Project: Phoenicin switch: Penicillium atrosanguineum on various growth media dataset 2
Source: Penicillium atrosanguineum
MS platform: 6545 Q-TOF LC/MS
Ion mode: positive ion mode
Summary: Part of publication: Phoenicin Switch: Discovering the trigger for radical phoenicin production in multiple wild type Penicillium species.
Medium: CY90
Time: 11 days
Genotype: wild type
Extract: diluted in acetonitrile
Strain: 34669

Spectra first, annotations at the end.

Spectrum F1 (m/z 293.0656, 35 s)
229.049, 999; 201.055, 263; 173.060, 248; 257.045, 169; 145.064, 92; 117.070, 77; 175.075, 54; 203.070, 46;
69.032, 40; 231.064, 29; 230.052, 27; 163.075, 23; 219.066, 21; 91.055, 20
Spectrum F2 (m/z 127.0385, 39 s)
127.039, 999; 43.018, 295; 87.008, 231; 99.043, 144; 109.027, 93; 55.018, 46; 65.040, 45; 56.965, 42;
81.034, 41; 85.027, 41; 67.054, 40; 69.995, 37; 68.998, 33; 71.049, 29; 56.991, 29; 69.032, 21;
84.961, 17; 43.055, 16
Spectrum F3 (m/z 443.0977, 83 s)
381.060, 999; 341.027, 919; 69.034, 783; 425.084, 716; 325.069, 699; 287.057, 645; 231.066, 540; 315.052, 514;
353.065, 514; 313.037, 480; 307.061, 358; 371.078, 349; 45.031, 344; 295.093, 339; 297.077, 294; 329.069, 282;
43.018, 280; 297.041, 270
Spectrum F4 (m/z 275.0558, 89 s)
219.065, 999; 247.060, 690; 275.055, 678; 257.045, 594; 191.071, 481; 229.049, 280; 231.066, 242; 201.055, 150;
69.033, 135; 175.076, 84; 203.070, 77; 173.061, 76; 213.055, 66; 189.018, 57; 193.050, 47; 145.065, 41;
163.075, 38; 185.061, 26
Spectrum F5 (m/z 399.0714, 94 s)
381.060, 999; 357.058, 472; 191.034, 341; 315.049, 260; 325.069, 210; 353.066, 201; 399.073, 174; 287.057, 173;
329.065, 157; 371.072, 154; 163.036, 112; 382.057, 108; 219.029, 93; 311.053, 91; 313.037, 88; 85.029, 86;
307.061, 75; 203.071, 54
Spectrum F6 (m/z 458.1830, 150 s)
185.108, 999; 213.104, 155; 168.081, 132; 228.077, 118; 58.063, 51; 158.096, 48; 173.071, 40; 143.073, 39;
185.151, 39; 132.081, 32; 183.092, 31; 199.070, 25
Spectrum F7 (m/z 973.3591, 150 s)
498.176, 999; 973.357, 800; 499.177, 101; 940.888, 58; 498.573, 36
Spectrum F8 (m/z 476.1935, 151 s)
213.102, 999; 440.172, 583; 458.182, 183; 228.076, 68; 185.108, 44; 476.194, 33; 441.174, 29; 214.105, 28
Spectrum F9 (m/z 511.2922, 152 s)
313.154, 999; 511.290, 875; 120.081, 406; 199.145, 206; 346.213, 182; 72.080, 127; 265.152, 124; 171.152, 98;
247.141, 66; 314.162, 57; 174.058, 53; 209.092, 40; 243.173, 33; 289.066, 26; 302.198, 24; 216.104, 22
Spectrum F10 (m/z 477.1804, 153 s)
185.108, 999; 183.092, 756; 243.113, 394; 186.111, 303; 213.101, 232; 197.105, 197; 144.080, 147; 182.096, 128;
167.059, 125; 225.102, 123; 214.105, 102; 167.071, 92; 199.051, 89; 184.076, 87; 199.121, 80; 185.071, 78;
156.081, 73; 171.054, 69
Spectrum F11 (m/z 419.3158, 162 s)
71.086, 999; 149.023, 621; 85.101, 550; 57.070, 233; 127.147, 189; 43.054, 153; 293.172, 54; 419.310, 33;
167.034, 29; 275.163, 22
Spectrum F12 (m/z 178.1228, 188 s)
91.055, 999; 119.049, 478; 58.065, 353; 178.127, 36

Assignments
F1 (293.0656): Likely formula C14H12O7 ([M+H]+, ion C14H13O7+). Confidence 0.99.
Fragment ions: m/z 257.045 C14H9O5+ loss of 2 H2O | m/z 229.049 C13H9O4+ loss of CH2O2 + H2O | m/z 203.070 C12H11O3+ loss of C2H2O4 | m/z 201.055 C12H9O3+ loss of C2H4O4 | m/z 175.075 C11H11O2+ | m/z 173.060 C11H9O2+ | m/z 145.064 C10H9O+ | m/z 117.070 C9H9+
F2 (127.0385): Composition C6H7O3+; not identified further. Class: Pyrans. Confidence 1.00.
Fragment ions: m/z 127.039 C6H7O3+ (precursor) | m/z 109.027 C6H5O2+ loss of H2O | m/z 99.043 C5H7O2+ loss of CO | m/z 87.008 C3H3O3+ loss of C3H4 | m/z 85.027 C4H5O2+ loss of C2H2O | m/z 81.034 C5H5O+ loss of CH2O2 | m/z 71.049 C4H7O+ loss of C2O2 | m/z 69.032 C4H5O+ loss of C2H2O2 | m/z 68.998 C3HO2+ loss of C3H6O | m/z 65.040 C5H5+ loss of CH2O3 | m/z 55.018 C3H3O+ loss of C3H4O2 | m/z 43.055 C3H7+ loss of C3O3 | m/z 43.018 C2H3O+ loss of C4H4O2
F3 (443.0977): Likely formula C22H18O10 ([M+H]+, ion C22H19O10+). Confidence 0.94.
Fragment ions: m/z 425.084 C22H17O9+ loss of H2O | m/z 381.060 C20H13O8+ loss of C2H6O2 | m/z 371.078 C19H15O8+ loss of C3H4O2 | m/z 353.065 C19H13O7+ loss of C3H6O3 | m/z 341.027 C17H9O8+ | m/z 325.069 C18H13O6+ | m/z 315.052 C16H11O7+ | m/z 313.037 C16H9O7+ | m/z 307.061 C18H11O5+ | m/z 297.077 C17H13O5+ | m/z 297.041 C16H9O6+ | m/z 295.093 C18H15O4+ | m/z 287.057 C15H11O6+ | m/z 231.066 C13H11O4+ | m/z 69.034 C4H5O+ | m/z 45.031 C2H5O+ | m/z 43.018 C2H3O+
F4 (275.0558): Likely formula C14H10O6 ([M+H]+, ion C14H11O6+).
Ranked candidates for C14H10O6 [M+H]+: 0.06 3,4,8,9-tetrahydroxy-1-methylbenzo[c]chromen-6-one, Cc1cc(O)c(O)c2oc(=O)c3cc(O)c(O)cc3c12 | 0.04 3,4,9,10-tetrahydroxy-8-methylbenzo[c]chromen-6-one, Cc1cc2c(=O)oc3c(O)c(O)ccc3c2c(O)c1O | 0.04 1,2,3-trihydroxy-6-methoxyxanthen-9-one, COc1ccc2c(=O)c3c(O)c(O)c(O)cc3oc2c1 | 0.86 none of these
Fragment ions: m/z 275.055 C14H11O6+ (precursor) | m/z 257.045 C14H9O5+ loss of H2O | m/z 247.060 C13H11O5+ loss of CO | m/z 231.066 C13H11O4+ loss of CO2 | m/z 229.049 C13H9O4+ loss of CH2O2 | m/z 219.065 C12H11O4+ loss of C2O2 | m/z 213.055 C13H9O3+ loss of CH2O3 | m/z 203.070 C12H11O3+ loss of C2O3 | m/z 201.055 C12H9O3+ loss of C2H2O3 | m/z 193.050 C10H9O4+ loss of C4H2O2 | m/z 191.071 C11H11O3+ loss of C3O3 | m/z 175.076 C11H11O2+ loss of C3O4 | m/z 173.061 C11H9O2+ | m/z 145.065 C10H9O+ | m/z 69.033 C4H5O+
F5 (399.0714): Likely formula C20H14O9 ([M+H]+, ion C20H15O9+). Confidence 0.94.
Fragment ions: m/z 399.073 C20H15O9+ (precursor) | m/z 381.060 C20H13O8+ loss of H2O | m/z 371.072 C19H15O8+ loss of CO | m/z 357.058 C18H13O8+ loss of C2H2O | m/z 353.066 C19H13O7+ loss of CH2O2 | m/z 329.065 C17H13O7+ loss of C3H2O2 | m/z 325.069 C18H13O6+ loss of C2H2O3 | m/z 315.049 C16H11O7+ loss of C4H4O2 | m/z 313.037 C16H9O7+ loss of C4H6O2 | m/z 311.053 C17H11O6+ loss of C3H4O3 | m/z 307.061 C18H11O5+ loss of C2H4O4 | m/z 287.057 C15H11O6+ | m/z 219.029 C11H7O5+ | m/z 203.071 C12H11O3+ | m/z 191.034 C10H7O4+ | m/z 85.029 C4H5O2+
F6 (458.1830): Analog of BRD-K35234321-001-01-9 (CC1C(=O)N2c3ccccc3C3(O)CC4C(=O)NC(C)(c5nc6ccccc6c(=O)n54)N1C23); mass difference +14.0157, +CH2. 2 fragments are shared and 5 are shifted. Likely C25H23N5O4, observed as [M+H]+. Most simply one more CH2 (methylated form or homolog), position undetermined. Treat the relationship as a lead only. Co-elutes with F8, which gives this ion as a fragment: possibly formed in the source.
Fragment ions: m/z 228.077 C12H10N3O2+ | m/z 185.108 C12H13N2+ | m/z 183.092 C12H11N2+ | m/z 173.071 C10H9N2O+ | m/z 168.081 C12H10N+ | m/z 158.096 C11H12N+ | m/z 132.081 C9H10N+
F7 (973.3591): Likely formula C25H25N5O5 ([2M+Na]+, ion C50H50N10NaO10+). Class: Diazanaphthalenes. This ion alone may not settle the call.
F8 (476.1935): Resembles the [M+H]+ spectrum of Scequinadoline I (CC(C)C1(O)NC(=O)C(CC2(O)c3ccccc3N3C(=O)C(C)(C)NC32)n2c1nc1ccccc1c2=O, m/z 504.2241); the precursor differs by -C2H4. (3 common, 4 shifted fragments) So [M+H]+ of C25H25N5O5. The scaffold is a hypothesis.
Fragment ions: m/z 476.194 C25H26N5O5+ (precursor) | m/z 458.182 C25H24N5O4+ loss of H2O | m/z 440.172 C25H22N5O3+ loss of 2 H2O | m/z 228.076 C12H10N3O2+ | m/z 213.102 C13H13N2O+ | m/z 185.108 C12H13N2+
F9 (511.2922): Likely formula C28H38N4O5 ([M+H]+, ion C28H39N4O5+).
Ranked candidates for C28H38N4O5 [M+H]+: 0.20 CC(C)C(N)C(=O)NC(C(=O)NC(Cc1ccccc1)C(=O)NC(Cc1ccccc1)C(=O)O)C(C)C (in silico) | 0.03 Bilaid A, CC(C)C(NC(=O)C(N)Cc1ccccc1)C(=O)NC(C(=O)NC(Cc1ccccc1)C(=O)O)C(C)C | 0.77 none of these
Fragment ions: m/z 511.290 C28H39N4O5+ (precursor) | m/z 313.154 C18H21N2O3+ | m/z 209.092 C10H13N2O3+ | m/z 120.081 C8H10N+ | m/z 72.080 C4H10N+
F10 (477.1804): Likely formula C25H24N4O6 ([M+H]+, ion C25H25N4O6+). Confidence 0.91.
Ranked candidates for C25H24N4O6 [M+H]+: 0.17 CC(=O)c1nc2ccccc2c(=O)n1C(CC1(O)c2ccccc2N2C(=O)C(C)(C)NC21)C(=O)O | 0.83 none of these
Fragment ions: m/z 243.113 C14H15N2O2+ | m/z 225.102 C14H13N2O+ | m/z 213.101 C13H13N2O+ | m/z 199.121 C13H15N2+ | m/z 199.051 C11H7N2O2+ | m/z 197.105 C13H13N2+ | m/z 185.108 C12H13N2+ | m/z 185.071 C11H9N2O+ | m/z 184.076 C12H10NO+ | m/z 183.092 C12H11N2+ | m/z 182.096 C13H12N+ | m/z 171.054 C10H7N2O+ | m/z 167.071 C9H11O3+ | m/z 167.059 C11H7N2+ | m/z 156.081 C11H10N+ | m/z 144.080 C10H10N+
F11 (419.3158): C26H42O4, seen as [M+H]+. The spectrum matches Bis(3,5,5-trimethylhexyl) phthalate, c1cccc(C(=O)OCCC(C)CC(C)(C)C)c1C(=O)OCCC(C)CC(C)(C)C (MSI level 2). A positional isomer or stereoisomer could give the same spectrum.
Fragment ions: m/z 419.310 C26H43O4+ (precursor) | m/z 293.172 C17H25O4+ | m/z 275.163 C17H23O3+ | m/z 167.034 C8H7O4+ | m/z 149.023 C8H5O3+ | m/z 127.147 C9H19+ | m/z 85.101 C6H13+ | m/z 71.086 C5H11+ | m/z 57.070 C4H9+ | m/z 43.054 C3H7+
F12 (178.1228): Likely formula C11H15NO ([M+H]+, ion C11H16NO+).
Fragment ions: m/z 119.049 C8H7O+ loss of C3H9N | m/z 91.055 C7H7+ loss of C4H9NO | m/z 58.065 C3H8N+
